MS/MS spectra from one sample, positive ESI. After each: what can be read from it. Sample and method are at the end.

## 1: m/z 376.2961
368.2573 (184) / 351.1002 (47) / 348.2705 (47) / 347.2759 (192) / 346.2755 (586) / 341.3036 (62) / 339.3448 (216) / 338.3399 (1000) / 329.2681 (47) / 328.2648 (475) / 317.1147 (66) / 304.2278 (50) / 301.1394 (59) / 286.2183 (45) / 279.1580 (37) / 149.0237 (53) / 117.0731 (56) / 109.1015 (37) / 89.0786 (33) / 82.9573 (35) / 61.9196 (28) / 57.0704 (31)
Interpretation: Not annotated. RT = 831 s

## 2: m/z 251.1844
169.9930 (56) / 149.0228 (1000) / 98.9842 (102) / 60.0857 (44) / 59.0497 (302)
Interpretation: Unknown. RT = 835 s

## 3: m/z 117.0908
117.0907 (358) <C6H13O2+ precursor> / 93.0369 (267) / 89.0602 (251) <C4H9O2+ (loss of C2H4)> / 75.0265 (973) / 59.0497 (1000) <C3H7O+ (loss of C3H6O)>
Interpretation: Ion formula C6H13O2+; adduct and structure open. Possibly formed in the source. Confidence 0.97. RT = 837 s

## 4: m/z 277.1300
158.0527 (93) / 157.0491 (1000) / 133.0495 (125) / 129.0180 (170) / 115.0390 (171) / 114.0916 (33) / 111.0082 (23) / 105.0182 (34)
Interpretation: Unassigned. RT = 846 s

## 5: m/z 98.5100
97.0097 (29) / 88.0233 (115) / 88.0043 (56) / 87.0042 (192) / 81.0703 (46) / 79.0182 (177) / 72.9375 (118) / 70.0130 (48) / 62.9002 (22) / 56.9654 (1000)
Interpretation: No confident match or formula. RT = 858 s

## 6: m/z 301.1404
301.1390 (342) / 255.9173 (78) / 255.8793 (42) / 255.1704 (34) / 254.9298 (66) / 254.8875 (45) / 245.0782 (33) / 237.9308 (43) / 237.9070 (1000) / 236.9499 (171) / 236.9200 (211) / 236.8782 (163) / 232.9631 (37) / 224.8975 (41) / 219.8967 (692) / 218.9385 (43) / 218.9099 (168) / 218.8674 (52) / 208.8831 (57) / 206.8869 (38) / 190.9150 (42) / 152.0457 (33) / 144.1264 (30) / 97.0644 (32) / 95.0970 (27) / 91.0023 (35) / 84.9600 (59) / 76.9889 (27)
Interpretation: No confident match or formula. RT = 858 s

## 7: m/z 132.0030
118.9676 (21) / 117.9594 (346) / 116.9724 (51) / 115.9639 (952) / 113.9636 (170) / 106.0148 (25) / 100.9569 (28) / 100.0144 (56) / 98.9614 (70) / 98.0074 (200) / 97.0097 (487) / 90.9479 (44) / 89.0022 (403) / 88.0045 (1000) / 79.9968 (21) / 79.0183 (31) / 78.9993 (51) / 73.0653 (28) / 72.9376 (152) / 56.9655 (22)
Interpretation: Unknown. RT = 859 s

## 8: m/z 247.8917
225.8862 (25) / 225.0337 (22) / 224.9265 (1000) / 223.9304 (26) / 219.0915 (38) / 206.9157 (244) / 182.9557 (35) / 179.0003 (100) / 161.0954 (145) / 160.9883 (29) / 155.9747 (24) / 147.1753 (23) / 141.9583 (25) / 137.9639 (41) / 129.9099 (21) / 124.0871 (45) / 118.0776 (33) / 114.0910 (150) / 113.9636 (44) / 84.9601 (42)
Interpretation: Not annotated. RT = 859 s

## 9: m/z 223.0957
177.0539 (109) <C10H9O3+ (loss of C2H6O)> / 159.9684 (51) / 150.0261 (50) / 149.0227 (1000) <C8H5O3+ (loss of C4H10O)> / 141.9581 (203) / 131.9740 (20) / 113.9635 (222) / 97.9688 (24)
Interpretation: C12H14O4, seen as [M+H]+; assigned to Diethyl phthalate, CCOC(=O)c1ccccc1C(=O)OCC. Likely class: Benzene and substituted derivatives. Confidence 0.95. RT = 866 s.
Structure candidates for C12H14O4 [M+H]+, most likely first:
Diethyl phthalate, CCOC(=O)c1ccccc1C(=O)OCC, p=95%
something else, p=5%

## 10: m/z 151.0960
135.1011 (310) / 133.9742 (25) / 133.1008 (65) / 128.0190 (132) / 123.1165 (25) / 123.0804 (25) / 117.0909 (162) / 115.9639 (84) / 113.9635 (45) / 110.0084 (114) / 109.1010 (49) / 109.0647 (184) / 107.0853 (149) / 105.0702 (64) / 100.0245 (64) / 97.0094 (48) / 95.0857 (27) / 95.0494 (20) / 93.0700 (127) / 91.0543 (28) / 89.0599 (712) <C4H9O2+ (loss of C2H6O2)> / 88.0044 (72) / 82.0141 (48) / 81.0703 (49) / 73.0652 (1000) <C4H9O+ (loss of C2H6O3)> / 59.0497 (126) <C3H7O+ (loss of C3H8O3)>
Interpretation: C6H15O4+; most likely C6H14O4 as [M+H]+. No structure assigned. Likely class: Organooxygen compounds. Confidence 0.96. RT = 868 s.
Structure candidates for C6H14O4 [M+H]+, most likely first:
Triethylene glycol, OCCOCCOCCO, p=20%
1-ethoxy-2-(2-hydroperoxyethoxy)ethane, CCOCCOCCOO, p=13%
something else, p=67%

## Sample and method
Organisms in the study include: Bacteria, Fungi
Instrument: Q Exactive Plus
Material: building material coupon swab
Setting: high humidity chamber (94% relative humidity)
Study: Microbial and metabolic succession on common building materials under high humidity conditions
